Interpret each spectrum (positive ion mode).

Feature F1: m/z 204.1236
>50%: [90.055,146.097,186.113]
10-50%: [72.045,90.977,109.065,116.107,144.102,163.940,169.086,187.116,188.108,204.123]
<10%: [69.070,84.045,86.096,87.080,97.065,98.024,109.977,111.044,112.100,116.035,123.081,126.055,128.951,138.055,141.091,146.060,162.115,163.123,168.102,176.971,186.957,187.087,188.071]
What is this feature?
Composition C9H18NO4+; not identified further. Retention 2.0 min.
Peak assignments: 69.070: C5H9+ (loss of C4H9NO4); 72.045: C3H6NO+ (loss of C6H12O3); 84.045: C4H6NO+ (loss of C5H12O3); 86.096: C5H12N+ (loss of C4H6O4); 87.080: C5H11O+ (loss of C4H7NO3); 90.055: C3H8NO2+ (loss of C6H10O2); 98.024: C4H4NO2+ (loss of C5H14O2); 109.065: C7H9O+ (loss of C2H9NO3); 116.035: C4H6NO3+ (loss of C5H12O); 116.107: C6H14NO+ (loss of C3H4O3); 123.081: C8H11O+ (loss of CH7NO3); 126.055: C6H8NO2+ (loss of C3H10O2); 138.055: C7H8NO2+ (loss of C2H10O2); 141.091: C8H13O2+ (loss of CH5NO2); 144.102: C7H14NO2+ (loss of C2H4O2); 168.102: C9H14NO2+ (loss of 2 H2O); 169.086: C9H13O3+ (loss of H2O + NH3); 186.113: C9H16NO3+ (loss of H2O); 204.123: C9H18NO4+ precursor

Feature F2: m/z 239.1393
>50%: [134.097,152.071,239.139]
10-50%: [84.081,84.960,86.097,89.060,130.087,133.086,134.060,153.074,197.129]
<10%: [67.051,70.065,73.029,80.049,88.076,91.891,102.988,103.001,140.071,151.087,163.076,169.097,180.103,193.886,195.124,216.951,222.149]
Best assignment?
Composition C12H19N2O3+; not identified further. Retention 1.9 min.
Peak assignments: 70.065: C4H8N+ (loss of C8H11NO3); 84.081: C5H10N+ (loss of C7H9NO3); 86.097: C5H12N+ (loss of C7H7NO3); 130.087: C6H12NO2+ (loss of C6H7NO); 134.060: C8H8NO+ (loss of C4H11NO2); 134.097: C9H12N+ (loss of C3H7NO3); 140.071: C7H10NO2+ (loss of C5H9NO); 151.087: C8H11N2O+ (loss of C4H8O2); 152.071: C8H10NO2+ (loss of C4H9NO); 169.097: C8H13N2O2+ (loss of C4H6O); 197.129: C10H17N2O2+ (loss of C2H2O); 239.139: C12H19N2O3+ precursor
Chance of each structure for C12H18N2O3 [M+H]+: CC(=O)NC(CCCCn1cccc1)C(=O)O (in silico) 0.13; CCCC(=O)NCc1c(O)c(=O)cc(C)n1C 0.05; other 0.82

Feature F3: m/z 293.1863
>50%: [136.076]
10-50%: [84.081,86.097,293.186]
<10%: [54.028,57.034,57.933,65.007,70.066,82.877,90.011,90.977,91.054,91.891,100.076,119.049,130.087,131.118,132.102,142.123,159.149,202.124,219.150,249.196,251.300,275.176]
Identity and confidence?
Ion C16H25N2O3+, likely [M+H]+ of C16H24N2O3; structure open. Retention 2.1 min.
Peak assignments: 70.066: C4H8N+; 84.081: C5H10N+; 86.097: C5H12N+; 91.054: C7H7+; 119.049: C8H7O+ (loss of C8H18N2O2); 130.087: C6H12NO2+ (loss of C10H13NO); 131.118: C6H15N2O+ (loss of C10H10O2); 136.076: C8H10NO+ (loss of C8H15NO2); 142.123: C8H16NO+ (loss of C8H9NO2); 202.124: C13H16NO+ (loss of C3H9NO2); 219.150: C13H19N2O+ (loss of C3H6O2); 275.176: C16H23N2O2+ (loss of H2O); 293.186: C16H25N2O3+ precursor

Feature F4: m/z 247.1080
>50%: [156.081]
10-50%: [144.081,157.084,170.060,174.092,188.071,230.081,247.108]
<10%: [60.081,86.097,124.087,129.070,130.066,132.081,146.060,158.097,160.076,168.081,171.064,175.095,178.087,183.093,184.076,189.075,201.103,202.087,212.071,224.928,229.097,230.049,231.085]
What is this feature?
Ion C13H15N2O3+, likely [M+H]+ of C13H14N2O3; structure open. Retention 1.9 min.
Peak assignments: 130.066: C9H8N+ (loss of C4H7NO3); 132.081: C9H10N+ (loss of C4H5NO3); 144.081: C10H10N+ (loss of C3H5NO3); 146.060: C9H8NO+ (loss of C4H7NO2); 156.081: C11H10N+ (loss of C2H5NO3); 160.076: C10H10NO+ (loss of C3H5NO2); 170.060: C11H8NO+ (loss of C2H7NO2); 174.092: C11H12NO+ (loss of C2H3NO2); 184.076: C12H10NO+ (loss of CH5NO2); 188.071: C11H10NO2+ (loss of C2H5NO); 202.087: C12H12NO2+ (loss of CH3NO); 229.097: C13H13N2O2+ (loss of H2O); 230.081: C13H12NO3+ (loss of NH3); 247.108: C13H15N2O3+ precursor
Chance of each structure for C13H14N2O3 [M+H]+: O=C(O)C1Cc2c([nH]c3ccccc23)C(CO)N1 0.43; 2-amino-5-(1H-indol-3-yl)-4-oxopentanoic acid, NC(CC(=O)Cc1c[nH]c2ccccc12)C(=O)O 0.04; other 0.53

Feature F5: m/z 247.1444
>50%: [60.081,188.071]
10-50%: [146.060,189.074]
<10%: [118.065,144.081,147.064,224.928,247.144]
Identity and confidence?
C14H18N2O2, seen as [M+H]+. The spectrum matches Hypaphorine, C[N+](C)(C)C(Cc1c[nH]c2ccccc12)C(=O)[O-] (MSI level 2). No standard was run, so an isomer is possible. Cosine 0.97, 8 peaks. Retention 1.7 min.
Peak assignments: 60.081: C3H10N+ protonated trimethylamine; 118.065: C8H8N+ (loss of C6H11NO2); 144.081: C10H10N+ (loss of C4H9NO2); 146.060: C9H8NO+ (loss of C5H11NO); 188.071: C11H10NO2+ (loss of C3H9N); 247.144: C14H19N2O2+ precursor

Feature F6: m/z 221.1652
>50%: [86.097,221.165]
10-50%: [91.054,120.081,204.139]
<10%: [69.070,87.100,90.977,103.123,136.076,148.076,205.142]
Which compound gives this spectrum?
Ion C13H21N2O+, likely [M+H]+ of C13H20N2O; structure open. Class: Benzene and substituted derivatives. Retention 1.9 min.
Peak assignments: 86.097: C5H12N+ (loss of C8H9NO); 91.054: C7H7+ (loss of C6H14N2O); 103.123: C5H15N2+ (loss of C8H6O); 120.081: C8H10N+ (loss of C5H11NO); 204.139: C13H18NO+ (loss of NH3); 221.165: C13H21N2O+ precursor
Chance of each structure for C13H20N2O [M+H]+: N-(5-aminopentyl)-2-phenylacetamide, NCCCCCNC(=O)Cc1ccccc1 (in silico) 0.23; other 0.77

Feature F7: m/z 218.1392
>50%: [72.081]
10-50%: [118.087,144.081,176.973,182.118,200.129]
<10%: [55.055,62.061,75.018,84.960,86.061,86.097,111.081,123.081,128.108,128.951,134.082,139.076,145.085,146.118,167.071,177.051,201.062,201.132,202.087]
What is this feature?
Composition C10H20NO4+; not identified further. Retention 2.1 min.
Peak assignments: 55.055: C4H7+ (loss of C6H13NO4); 72.081: C4H10N+ (loss of C6H10O4); 86.097: C5H12N+ (loss of C5H8O4); 111.081: C7H11O+ (loss of C3H9NO3); 118.087: C5H12NO2+ (loss of C5H8O2); 123.081: C8H11O+ (loss of C2H9NO3); 128.108: C7H14NO+ (loss of C3H6O3); 134.082: C5H12NO3+ (loss of C5H8O); 139.076: C8H11O2+ (loss of C2H9NO2); 146.118: C7H16NO2+ (loss of C3H4O2); 182.118: C10H16NO2+ (loss of 2 H2O); 200.129: C10H18NO3+ (loss of H2O)

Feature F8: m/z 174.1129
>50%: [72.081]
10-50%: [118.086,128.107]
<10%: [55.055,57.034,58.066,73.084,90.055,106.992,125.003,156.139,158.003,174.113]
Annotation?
Ion C8H16NO3+, likely [M+H]+ of C8H15NO3; structure open. Class: Carboxylic acids and derivatives. Retention 2.1 min.
Peak assignments: 57.034: C3H5O+ (loss of C5H11NO2); 72.081: C4H10N+ (loss of C4H6O3); 118.086: C5H12NO2+ (loss of C3H4O); 128.107: C7H14NO+ (loss of CH2O2); 174.113: C8H16NO3+ precursor
Chance of each structure for C8H15NO3 [M+H]+: 3-methyl-2-(propanoylamino)butanoic acid, CCC(=O)NC(C(=O)O)C(C)C 0.31; 2-(propanoylamino)pentanoic acid, CCCC(NC(=O)CC)C(=O)O 0.08; other 0.61

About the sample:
Organism: Homo sapiens
Instrument: Q Exactive
Study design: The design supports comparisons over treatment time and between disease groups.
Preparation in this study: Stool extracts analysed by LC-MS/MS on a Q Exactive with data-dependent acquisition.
Run details: material: feces; time: week 14; clinical group: Crohn's disease
Project: Untargeted Metabolomics Samples UCSD
Keywords: untargeted metabolomics, LCMS
